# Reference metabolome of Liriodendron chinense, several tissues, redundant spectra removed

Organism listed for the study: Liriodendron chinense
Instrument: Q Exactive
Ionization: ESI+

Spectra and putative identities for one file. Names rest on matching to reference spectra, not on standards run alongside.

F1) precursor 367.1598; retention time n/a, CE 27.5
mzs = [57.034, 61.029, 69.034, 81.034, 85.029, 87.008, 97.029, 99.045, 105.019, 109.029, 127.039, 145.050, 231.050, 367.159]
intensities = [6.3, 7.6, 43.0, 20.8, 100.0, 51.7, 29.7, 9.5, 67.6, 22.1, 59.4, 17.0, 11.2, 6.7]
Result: Likely formula C15H26O10 ([M+H]+, ion C15H27O10+).
Annotated peaks: 367.159: C15H27O10+ precursor; 145.050: C6H9O4+; 127.039: C6H7O3+; 109.029: C6H5O2+; 105.019: C3H5O4+; 99.045: C5H7O2+; 97.029: C5H5O2+; 87.008: C3H3O3+; 85.029: C4H5O2+; 81.034: C5H5O+; 69.034: C4H5O+; 61.029: C2H5O2+; 57.034: C3H5O+
Candidates for C15H26O10 [M+H]+, with the chance of each: CCCCOCCOC1OC(COC(=O)CC(=O)O)C(O)C(O)C1O (in silico) 0.15; not listed 0.85

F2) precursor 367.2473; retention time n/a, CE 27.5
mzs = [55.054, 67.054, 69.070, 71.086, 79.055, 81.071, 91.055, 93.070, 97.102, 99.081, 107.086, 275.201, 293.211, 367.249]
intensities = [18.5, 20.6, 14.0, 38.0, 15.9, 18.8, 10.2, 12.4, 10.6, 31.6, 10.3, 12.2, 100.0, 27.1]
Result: The ion is C21H35O5+.
Annotated peaks: 367.249: C21H35O5+ precursor; 293.211: C18H29O3+ loss of C3H6O2; 275.201: C18H27O2+ loss of C3H8O3; 107.086: C8H11+; 99.081: C6H11O+; 97.102: C7H13+; 93.070: C7H9+; 91.055: C7H7+; 81.071: C6H9+; 79.055: C6H7+; 71.086: C5H11+; 69.070: C5H9+; 67.054: C5H7+; 55.054: C4H7+

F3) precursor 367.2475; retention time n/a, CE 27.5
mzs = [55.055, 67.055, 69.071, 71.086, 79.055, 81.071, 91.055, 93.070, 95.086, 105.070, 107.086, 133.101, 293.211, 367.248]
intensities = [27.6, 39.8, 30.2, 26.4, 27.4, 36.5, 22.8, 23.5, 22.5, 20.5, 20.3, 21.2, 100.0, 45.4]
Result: The ion is C21H35O5+.
Annotated peaks: 367.248: C21H35O5+ precursor; 293.211: C18H29O3+ loss of C3H6O2; 133.101: C10H13+; 107.086: C8H11+; 105.070: C8H9+; 95.086: C7H11+; 93.070: C7H9+; 91.055: C7H7+; 81.071: C6H9+; 79.055: C6H7+; 71.086: C5H11+; 69.071: C5H9+; 67.055: C5H7+; 55.055: C4H7+

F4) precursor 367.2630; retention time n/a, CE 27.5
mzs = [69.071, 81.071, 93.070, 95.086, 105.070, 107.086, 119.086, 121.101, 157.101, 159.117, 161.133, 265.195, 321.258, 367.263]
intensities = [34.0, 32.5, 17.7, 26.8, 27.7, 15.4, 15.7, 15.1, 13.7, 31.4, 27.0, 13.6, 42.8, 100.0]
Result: The ion is C25H35O2+.
Annotated peaks: 367.263: C25H35O2+ precursor; 321.258: C24H33+ loss of CH2O2; 265.195: C20H25+; 161.133: C12H17+; 159.117: C12H15+; 157.101: C12H13+; 121.101: C9H13+; 119.086: C9H11+; 107.086: C8H11+; 105.070: C8H9+; 95.086: C7H11+; 93.070: C7H9+; 81.071: C6H9+; 69.071: C5H9+

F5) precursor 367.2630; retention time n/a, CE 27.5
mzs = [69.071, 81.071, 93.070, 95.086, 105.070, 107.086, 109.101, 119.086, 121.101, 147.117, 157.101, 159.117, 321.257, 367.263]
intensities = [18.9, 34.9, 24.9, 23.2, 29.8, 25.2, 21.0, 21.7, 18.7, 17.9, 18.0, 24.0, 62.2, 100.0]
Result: The ion is C25H35O2+. Likely class: Prenol lipids.
Annotated peaks: 367.263: C25H35O2+ precursor; 321.257: C24H33+ loss of CH2O2; 159.117: C12H15+; 157.101: C12H13+; 147.117: C11H15+; 121.101: C9H13+; 119.086: C9H11+; 109.101: C8H13+; 107.086: C8H11+; 105.070: C8H9+; 95.086: C7H11+; 93.070: C7H9+; 81.071: C6H9+; 69.071: C5H9+

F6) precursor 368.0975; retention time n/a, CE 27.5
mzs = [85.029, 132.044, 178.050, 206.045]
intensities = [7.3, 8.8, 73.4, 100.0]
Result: The ion is C16H18NO9+.
Annotated peaks: 206.045: C10H8NO4+; 178.050: C9H8NO3+; 132.044: C8H6NO+; 85.029: C4H5O2+

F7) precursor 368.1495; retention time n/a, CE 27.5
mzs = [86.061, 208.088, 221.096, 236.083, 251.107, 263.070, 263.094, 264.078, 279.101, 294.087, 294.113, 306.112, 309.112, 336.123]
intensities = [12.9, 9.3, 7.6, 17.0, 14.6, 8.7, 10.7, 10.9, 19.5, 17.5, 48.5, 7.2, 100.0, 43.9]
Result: Likely formula C21H21NO5 ([M+H]+, ion C21H22NO5+). Likely class: Aporphines.
Annotated peaks: 336.123: C20H18NO4+ loss of CH4O; 309.112: C19H17O4+ loss of C2H5NO; 306.112: C19H16NO3+ loss of C2H6O2; 294.113: C18H16NO3+ loss of C3H6O2; 279.101: C18H15O3+ loss of C3H7NO2; 264.078: C17H12O3+•; 263.094: C17H13NO2+•; 263.070: C17H11O3+; 251.107: C17H15O2+; 236.083: C16H12O2+•; 221.096: C16H13O+; 86.061: C4H8NO+
Candidates for C21H21NO5 [M+H]+, with the chance of each: COc1ccc2c(c1OC)-c1c3c(cc4c1C(C2)N(C(C)=O)CC4)OCO3 0.21; COc1cc2c(c(OC)c1)-c1c3c(cc4c1C(C2)N(C(C)=O)CC4)OCO3 (in silico) 0.11; COc1cc2c3c(c1OC)-c1cc4c(cc1CC3N(C(C)=O)CC2)OCO4 0.04; not listed 0.64

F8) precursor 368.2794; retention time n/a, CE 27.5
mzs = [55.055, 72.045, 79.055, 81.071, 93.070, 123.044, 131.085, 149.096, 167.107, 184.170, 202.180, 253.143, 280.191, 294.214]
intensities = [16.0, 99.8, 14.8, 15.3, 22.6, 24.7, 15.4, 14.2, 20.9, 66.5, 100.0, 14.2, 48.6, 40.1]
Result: The ion is C21H38NO4+.
Annotated peaks: 280.191: C16H26NO3+ loss of C5H12O; 253.143: C14H21O4+; 202.180: C11H24NO2+; 184.170: C11H22NO+; 167.107: C10H15O2+; 149.096: C10H13O+; 131.085: C10H11+; 123.044: C7H7O2+; 93.070: C7H9+; 81.071: C6H9+; 79.055: C6H7+; 72.045: C3H6NO+; 55.055: C4H7+

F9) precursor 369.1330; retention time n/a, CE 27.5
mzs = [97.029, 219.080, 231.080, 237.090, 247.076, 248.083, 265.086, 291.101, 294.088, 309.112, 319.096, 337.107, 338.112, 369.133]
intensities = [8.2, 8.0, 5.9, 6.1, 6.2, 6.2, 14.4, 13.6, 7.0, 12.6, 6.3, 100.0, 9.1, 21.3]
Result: The ion is C21H21O6+.
Annotated peaks: 369.133: C21H21O6+ precursor; 337.107: C20H17O5+ loss of CH4O; 319.096: C20H15O4+ loss of CH6O2; 309.112: C19H17O4+ loss of C2H4O2; 291.101: C19H15O3+ loss of C2H6O3; 265.086: C17H13O3+; 247.076: C17H11O2+; 237.090: C16H13O2+; 231.080: C17H11O+; 219.080: C16H11O+; 97.029: C5H5O2+

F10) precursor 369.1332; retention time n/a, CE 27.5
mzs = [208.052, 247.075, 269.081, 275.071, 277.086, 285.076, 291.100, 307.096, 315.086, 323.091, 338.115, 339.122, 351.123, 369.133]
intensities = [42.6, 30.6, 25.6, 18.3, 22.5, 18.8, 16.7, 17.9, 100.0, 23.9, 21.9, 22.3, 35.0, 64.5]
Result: The ion is C21H21O6+.
Annotated peaks: 369.133: C21H21O6+ precursor; 351.123: C21H19O5+ loss of H2O; 339.122: C20H19O5+ loss of CH2O; 338.115: C20H18O5+•; 323.091: C19H15O5+ loss of C2H6O; 315.086: C17H15O6+ loss of C4H6; 307.096: C19H15O4+ loss of C2H6O2; 285.076: C16H13O5+ loss of C5H8O; 277.086: C18H13O3+ loss of C3H8O3; 275.071: C18H11O3+ loss of C3H10O3; 269.081: C16H13O4+; 247.075: C17H11O2+; 208.052: C14H8O2+•

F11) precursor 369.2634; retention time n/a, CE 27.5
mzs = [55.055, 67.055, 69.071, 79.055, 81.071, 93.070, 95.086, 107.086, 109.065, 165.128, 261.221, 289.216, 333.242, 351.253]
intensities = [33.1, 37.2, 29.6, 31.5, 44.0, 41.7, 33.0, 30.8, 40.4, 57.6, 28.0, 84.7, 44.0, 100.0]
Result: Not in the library, but it fragments like Protolichesterinic acid (C=C1C(=O)OC(CCCCCCCCCCCCC)C1C(=O)O) offset by +44.0262 = +C2H4O. So [M+H]+ of C21H36O5. The link is tentative.
Annotated peaks: 351.253: C21H35O4+ loss of H2O; 333.242: C21H33O3+ loss of 2 H2O; 289.216: C19H29O2+ loss of C2H8O3; 261.221: C18H29O+; 165.128: C11H17O+; 109.065: C7H9O+; 107.086: C8H11+; 95.086: C7H11+; 93.070: C7H9+; 81.071: C6H9+; 79.055: C6H7+; 69.071: C5H9+; 67.055: C5H7+; 55.055: C4H7+

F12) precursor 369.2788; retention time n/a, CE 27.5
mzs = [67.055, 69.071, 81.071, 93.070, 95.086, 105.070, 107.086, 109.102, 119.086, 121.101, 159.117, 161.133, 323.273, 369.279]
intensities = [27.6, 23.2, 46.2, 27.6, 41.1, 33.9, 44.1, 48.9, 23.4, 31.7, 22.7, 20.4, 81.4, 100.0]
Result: The ion is C25H37O2+.
Annotated peaks: 369.279: C25H37O2+ precursor; 323.273: C24H35+ loss of CH2O2; 161.133: C12H17+; 159.117: C12H15+; 121.101: C9H13+; 119.086: C9H11+; 109.102: C8H13+; 107.086: C8H11+; 105.070: C8H9+; 95.086: C7H11+; 93.070: C7H9+; 81.071: C6H9+; 69.071: C5H9+; 67.055: C5H7+

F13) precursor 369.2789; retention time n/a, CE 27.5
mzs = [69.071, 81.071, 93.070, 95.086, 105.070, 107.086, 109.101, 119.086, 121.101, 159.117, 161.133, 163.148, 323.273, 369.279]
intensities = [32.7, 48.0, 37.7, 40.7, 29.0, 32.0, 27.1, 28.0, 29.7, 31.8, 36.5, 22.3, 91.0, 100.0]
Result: The ion is C25H37O2+.
Annotated peaks: 369.279: C25H37O2+ precursor; 323.273: C24H35+ loss of CH2O2; 163.148: C12H19+; 161.133: C12H17+; 159.117: C12H15+; 121.101: C9H13+; 119.086: C9H11+; 109.101: C8H13+; 107.086: C8H11+; 105.070: C8H9+; 95.086: C7H11+; 93.070: C7H9+; 81.071: C6H9+; 69.071: C5H9+

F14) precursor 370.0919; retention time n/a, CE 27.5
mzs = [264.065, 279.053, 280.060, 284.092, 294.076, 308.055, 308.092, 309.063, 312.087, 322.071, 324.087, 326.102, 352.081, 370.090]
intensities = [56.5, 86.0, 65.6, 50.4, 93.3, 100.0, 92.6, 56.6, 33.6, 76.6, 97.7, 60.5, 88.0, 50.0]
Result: No confident match or formula.

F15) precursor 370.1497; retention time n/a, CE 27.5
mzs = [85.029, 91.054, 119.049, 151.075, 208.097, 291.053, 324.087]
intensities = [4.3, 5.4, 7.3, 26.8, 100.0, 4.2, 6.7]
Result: Likely formula C17H23NO8 ([M+H]+, ion C17H24NO8+). Likely class: Isoquinolines and derivatives.
Annotated peaks: 208.097: C11H14NO3+; 151.075: C9H11O2+; 119.049: C8H7O+; 91.054: C7H7+; 85.029: C4H5O2+

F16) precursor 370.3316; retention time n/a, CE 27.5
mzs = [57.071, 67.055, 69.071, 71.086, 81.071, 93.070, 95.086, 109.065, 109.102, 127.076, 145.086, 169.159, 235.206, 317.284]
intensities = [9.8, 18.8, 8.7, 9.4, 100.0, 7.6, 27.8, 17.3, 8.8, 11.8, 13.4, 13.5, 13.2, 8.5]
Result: The ion is C22H44NO3+.
Annotated peaks: 317.284: C22H37O+ loss of 2 H2O + NH3; 169.159: C11H21O+; 145.086: C7H13O3+; 127.076: C7H11O2+; 109.102: C8H13+; 109.065: C7H9O+; 95.086: C7H11+; 93.070: C7H9+; 81.071: C6H9+; 71.086: C5H11+; 69.071: C5H9+; 67.055: C5H7+; 57.071: C4H9+

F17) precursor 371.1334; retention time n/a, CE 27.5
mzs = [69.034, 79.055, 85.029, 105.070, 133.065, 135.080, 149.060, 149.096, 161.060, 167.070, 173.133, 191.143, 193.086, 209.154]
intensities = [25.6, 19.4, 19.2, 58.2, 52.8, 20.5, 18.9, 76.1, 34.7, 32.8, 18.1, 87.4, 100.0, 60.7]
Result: The ion is C17H23O9+.
Annotated peaks: 209.154: C13H21O2+; 193.086: C11H13O3+; 191.143: C13H19O+; 173.133: C13H17+; 167.070: C9H11O3+; 161.060: C10H9O2+; 149.096: C10H13O+; 149.060: C9H9O2+; 135.080: C9H11O+; 133.065: C9H9O+; 105.070: C8H9+; 85.029: C4H5O2+; 79.055: C6H7+; 69.034: C4H5O+

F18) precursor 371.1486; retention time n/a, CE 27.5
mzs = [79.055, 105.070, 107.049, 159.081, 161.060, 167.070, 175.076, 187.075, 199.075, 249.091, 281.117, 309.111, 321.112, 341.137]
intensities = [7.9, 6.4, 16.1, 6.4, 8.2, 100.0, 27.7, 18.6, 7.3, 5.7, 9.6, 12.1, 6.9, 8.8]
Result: Best ion formula, uncertain: C21H23O6+.
Annotated peaks: 321.112: C20H17O4+ loss of CH6O2; 281.117: C18H17O3+ loss of C3H6O3; 249.091: C17H13O2+; 199.075: C13H11O2+; 187.075: C12H11O2+; 175.076: C11H11O2+; 167.070: C9H11O3+; 161.060: C10H9O2+; 159.081: C11H11O+; 107.049: C7H7O+; 105.070: C8H9+; 79.055: C6H7+

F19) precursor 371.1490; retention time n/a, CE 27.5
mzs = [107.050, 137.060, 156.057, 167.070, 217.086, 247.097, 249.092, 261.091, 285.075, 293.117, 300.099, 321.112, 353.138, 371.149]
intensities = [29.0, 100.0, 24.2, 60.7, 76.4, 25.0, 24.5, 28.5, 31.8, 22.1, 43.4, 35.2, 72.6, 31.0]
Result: The ion is C21H23O6+.
Annotated peaks: 371.149: C21H23O6+ precursor; 353.138: C21H21O5+ loss of H2O; 321.112: C20H17O4+ loss of CH6O2; 300.099: C17H16O5+•; 293.117: C19H17O3+ loss of C2H6O3; 285.075: C16H13O5+ loss of C5H10O; 261.091: C18H13O2+; 249.092: C17H13O2+; 247.097: C14H15O4+; 217.086: C13H13O3+; 167.070: C9H11O3+; 156.057: C11H8O+•; 137.060: C8H9O2+; 107.050: C7H7O+

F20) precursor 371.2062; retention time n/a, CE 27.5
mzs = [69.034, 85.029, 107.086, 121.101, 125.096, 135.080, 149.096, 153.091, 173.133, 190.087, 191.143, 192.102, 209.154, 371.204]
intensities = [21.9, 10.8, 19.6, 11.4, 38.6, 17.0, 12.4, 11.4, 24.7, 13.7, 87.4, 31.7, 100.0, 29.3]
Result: Likely formula C19H30O7 ([M+H]+, ion C19H31O7+).
Annotated peaks: 371.204: C19H31O7+ precursor; 209.154: C13H21O2+; 191.143: C13H19O+; 173.133: C13H17+; 153.091: C9H13O2+; 149.096: C10H13O+; 135.080: C9H11O+; 125.096: C8H13O+; 121.101: C9H13+; 107.086: C8H11+; 85.029: C4H5O2+; 69.034: C4H5O+

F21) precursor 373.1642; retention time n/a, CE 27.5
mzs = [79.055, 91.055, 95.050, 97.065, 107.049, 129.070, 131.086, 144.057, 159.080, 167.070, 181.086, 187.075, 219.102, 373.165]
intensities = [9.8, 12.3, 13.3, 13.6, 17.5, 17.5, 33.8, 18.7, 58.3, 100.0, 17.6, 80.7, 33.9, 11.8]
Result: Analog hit: Fragransin B2 | COc1cc(C2OC(c3cc(OC)c(O)c(OC)c3)C(C)C2C)cc(OC)c1O | [M+H-H2O]+ | delta -14.0157 | -CH2. Ion formula C21H25O6+. The link is tentative.
Annotated peaks: 373.165: C21H25O6+ precursor; 219.102: C13H15O3+; 187.075: C12H11O2+; 181.086: C10H13O3+; 167.070: C9H11O3+; 159.080: C11H11O+; 144.057: C10H8O+•; 131.086: C10H11+; 129.070: C10H9+; 107.049: C7H7O+; 95.050: C6H7O+; 91.055: C7H7+; 79.055: C6H7+

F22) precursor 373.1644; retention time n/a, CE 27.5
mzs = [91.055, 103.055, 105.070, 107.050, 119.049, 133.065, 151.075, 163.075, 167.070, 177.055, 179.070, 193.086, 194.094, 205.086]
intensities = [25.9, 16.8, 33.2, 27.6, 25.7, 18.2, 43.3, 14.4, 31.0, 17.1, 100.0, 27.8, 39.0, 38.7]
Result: The ion is C21H25O6+.
Annotated peaks: 205.086: C12H13O3+; 194.094: C11H14O3+•; 193.086: C11H13O3+; 179.070: C10H11O3+; 177.055: C10H9O3+; 167.070: C9H11O3+; 163.075: C10H11O2+; 151.075: C9H11O2+; 133.065: C9H9O+; 119.049: C8H7O+; 107.050: C7H7O+; 105.070: C8H9+; 103.055: C8H7+; 91.055: C7H7+

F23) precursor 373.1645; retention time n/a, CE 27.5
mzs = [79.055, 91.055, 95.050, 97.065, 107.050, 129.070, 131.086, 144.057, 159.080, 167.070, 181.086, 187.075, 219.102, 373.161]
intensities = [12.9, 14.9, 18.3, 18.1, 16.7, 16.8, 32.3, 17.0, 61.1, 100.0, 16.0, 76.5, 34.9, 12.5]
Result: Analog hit: Fragransin B2 | COc1cc(C2OC(c3cc(OC)c(O)c(OC)c3)C(C)C2C)cc(OC)c1O | [M+H-H2O]+ | delta -14.0157 | -CH2. Ion formula C21H25O6+. Treat the relationship as a lead only.
Annotated peaks: 373.161: C21H25O6+ precursor; 219.102: C13H15O3+; 187.075: C12H11O2+; 181.086: C10H13O3+; 167.070: C9H11O3+; 159.080: C11H11O+; 144.057: C10H8O+•; 131.086: C10H11+; 129.070: C10H9+; 107.050: C7H7O+; 95.050: C6H7O+; 91.055: C7H7+; 79.055: C6H7+

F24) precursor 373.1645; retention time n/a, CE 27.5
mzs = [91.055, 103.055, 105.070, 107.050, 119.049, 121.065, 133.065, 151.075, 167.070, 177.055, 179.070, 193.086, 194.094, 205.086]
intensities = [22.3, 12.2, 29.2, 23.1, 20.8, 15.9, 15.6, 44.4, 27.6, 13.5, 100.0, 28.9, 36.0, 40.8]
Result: The ion is C21H25O6+.
Annotated peaks: 205.086: C12H13O3+; 194.094: C11H14O3+•; 193.086: C11H13O3+; 179.070: C10H11O3+; 177.055: C10H9O3+; 167.070: C9H11O3+; 151.075: C9H11O2+; 133.065: C9H9O+; 121.065: C8H9O+; 119.049: C8H7O+; 107.050: C7H7O+; 105.070: C8H9+; 103.055: C8H7+; 91.055: C7H7+

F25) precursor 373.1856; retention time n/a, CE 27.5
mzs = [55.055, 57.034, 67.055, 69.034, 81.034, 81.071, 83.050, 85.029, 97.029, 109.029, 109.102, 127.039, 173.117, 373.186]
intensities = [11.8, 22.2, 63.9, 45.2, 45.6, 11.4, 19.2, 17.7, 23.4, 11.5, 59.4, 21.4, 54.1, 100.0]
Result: The ion is C18H29O8+.
Annotated peaks: 373.186: C18H29O8+ precursor; 173.117: C9H17O3+; 127.039: C6H7O3+; 109.102: C8H13+; 109.029: C6H5O2+; 97.029: C5H5O2+; 85.029: C4H5O2+; 83.050: C5H7O+; 81.071: C6H9+; 81.034: C5H5O+; 69.034: C4H5O+; 67.055: C5H7+; 57.034: C3H5O+; 55.055: C4H7+

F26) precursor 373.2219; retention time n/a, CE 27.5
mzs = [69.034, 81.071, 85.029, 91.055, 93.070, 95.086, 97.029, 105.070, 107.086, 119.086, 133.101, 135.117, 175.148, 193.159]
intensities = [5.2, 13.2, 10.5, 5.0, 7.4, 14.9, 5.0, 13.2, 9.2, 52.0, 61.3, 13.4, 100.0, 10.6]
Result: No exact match. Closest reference: Linarionoside B, CC1=C(CCC(C)OC2OC(CO)C(O)C(O)C2O)C(C)(C)CC(O)C1 ([M+H]+ 375.2377), shifted by -2.0157 (-H2). Likely C19H32O7, observed as [M+H]+. The scaffold is a hypothesis.
Annotated peaks: 193.159: C13H21O+; 175.148: C13H19+; 135.117: C10H15+; 133.101: C10H13+; 119.086: C9H11+; 107.086: C8H11+; 105.070: C8H9+; 97.029: C5H5O2+; 95.086: C7H11+; 93.070: C7H9+; 91.055: C7H7+; 85.029: C4H5O2+; 81.071: C6H9+; 69.034: C4H5O+

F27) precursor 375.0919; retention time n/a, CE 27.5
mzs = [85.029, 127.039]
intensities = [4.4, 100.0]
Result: The ion is C15H19O11+.
Annotated peaks: 127.039: C6H7O3+; 85.029: C4H5O2+

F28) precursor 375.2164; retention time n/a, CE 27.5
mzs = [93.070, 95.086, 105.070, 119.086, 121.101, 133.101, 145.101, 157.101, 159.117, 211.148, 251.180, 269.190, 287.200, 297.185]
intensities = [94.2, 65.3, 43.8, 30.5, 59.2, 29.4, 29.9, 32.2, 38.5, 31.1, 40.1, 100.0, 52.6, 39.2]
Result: The ion is C22H31O5+.
Annotated peaks: 297.185: C20H25O2+ loss of C2H6O3; 287.200: C19H27O2+ loss of C3H4O3; 269.190: C19H25O+; 251.180: C19H23+; 211.148: C16H19+; 159.117: C12H15+; 157.101: C12H13+; 145.101: C11H13+; 133.101: C10H13+; 121.101: C9H13+; 119.086: C9H11+; 105.070: C8H9+; 95.086: C7H11+; 93.070: C7H9+

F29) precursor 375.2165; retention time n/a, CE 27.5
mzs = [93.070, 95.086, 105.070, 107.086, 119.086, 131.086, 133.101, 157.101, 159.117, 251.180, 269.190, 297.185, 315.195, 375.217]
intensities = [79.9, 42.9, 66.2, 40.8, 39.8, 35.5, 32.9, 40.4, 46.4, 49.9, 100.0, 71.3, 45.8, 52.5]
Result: The ion is C22H31O5+.
Annotated peaks: 375.217: C22H31O5+ precursor; 315.195: C20H27O3+ loss of C2H4O2; 297.185: C20H25O2+ loss of C2H6O3; 269.190: C19H25O+; 251.180: C19H23+; 159.117: C12H15+; 157.101: C12H13+; 133.101: C10H13+; 131.086: C10H11+; 119.086: C9H11+; 107.086: C8H11+; 105.070: C8H9+; 95.086: C7H11+; 93.070: C7H9+

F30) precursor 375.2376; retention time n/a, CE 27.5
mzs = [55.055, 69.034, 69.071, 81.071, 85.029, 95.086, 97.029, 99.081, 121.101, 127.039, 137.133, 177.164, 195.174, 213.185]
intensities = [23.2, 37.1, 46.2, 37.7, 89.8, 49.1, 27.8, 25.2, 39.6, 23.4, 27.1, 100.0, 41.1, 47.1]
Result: The ion is C19H35O7+.
Annotated peaks: 213.185: C13H25O2+; 195.174: C13H23O+; 177.164: C13H21+; 137.133: C10H17+; 127.039: C6H7O3+; 121.101: C9H13+; 99.081: C6H11O+; 97.029: C5H5O2+; 95.086: C7H11+; 85.029: C4H5O2+; 81.071: C6H9+; 69.071: C5H9+; 69.034: C4H5O+; 55.055: C4H7+

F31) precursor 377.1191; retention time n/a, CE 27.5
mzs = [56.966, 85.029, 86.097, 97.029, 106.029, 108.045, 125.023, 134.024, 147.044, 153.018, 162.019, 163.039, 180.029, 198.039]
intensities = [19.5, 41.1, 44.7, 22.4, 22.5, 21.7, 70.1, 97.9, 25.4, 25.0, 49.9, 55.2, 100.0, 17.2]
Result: Likely formula C14H17NO10 ([M+NH4]+, ion C14H21N2O10+).
Annotated peaks: 180.029: C8H6NO4+; 163.039: C9H7O3+; 153.018: C7H5O4+; 147.044: C9H7O2+; 134.024: C7H4NO2+; 125.023: C6H5O3+; 108.045: C6H6NO+; 106.029: C6H4NO+; 97.029: C5H5O2+; 86.097: C5H12N+; 85.029: C4H5O2+
Candidates for C14H17NO10 [M+NH4]+, with the chance of each: Triglochinin, N#CC(OC1OC(CO)C(O)C(O)C1O)=C(C=CC(=O)O)CC(=O)O 0.09; N#CC(=CC=C(CC(=O)O)C(=O)O)OC1OC(CO)C(O)C(O)C1O 0.05; not listed 0.86

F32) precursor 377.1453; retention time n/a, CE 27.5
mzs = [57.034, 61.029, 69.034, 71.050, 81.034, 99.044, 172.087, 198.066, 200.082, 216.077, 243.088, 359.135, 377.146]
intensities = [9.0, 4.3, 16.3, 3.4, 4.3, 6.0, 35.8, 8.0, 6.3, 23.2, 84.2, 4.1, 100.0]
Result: Neutral formula C17H20N4O6 ([M+H]+); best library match Riboflavin, SMILES Cc1cc2nc3c(=O)[nH]c(=O)nc-3n(CC(O)C(O)C(O)CO)c2cc1C.
Annotated peaks: 377.146: C17H21N4O6+ precursor; 359.135: C17H19N4O5+ loss of H2O; 243.088: C12H11N4O2+; 216.077: C11H10N3O2+; 200.082: C11H10N3O+; 198.066: C11H8N3O+; 172.087: C10H10N3+; 99.044: C5H7O2+; 81.034: C5H5O+; 71.050: C4H7O+; 69.034: C4H5O+; 61.029: C2H5O2+; 57.034: C3H5O+

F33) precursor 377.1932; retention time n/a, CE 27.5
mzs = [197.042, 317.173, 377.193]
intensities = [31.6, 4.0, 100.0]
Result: Likely formula C19H30O6 ([M+Na]+, ion C19H30NaO6+).
Annotated peaks: 377.193: C19H30NaO6+ precursor; 317.173: C17H26NaO4+ loss of C2H4O2; 197.042: C7H10NaO5+
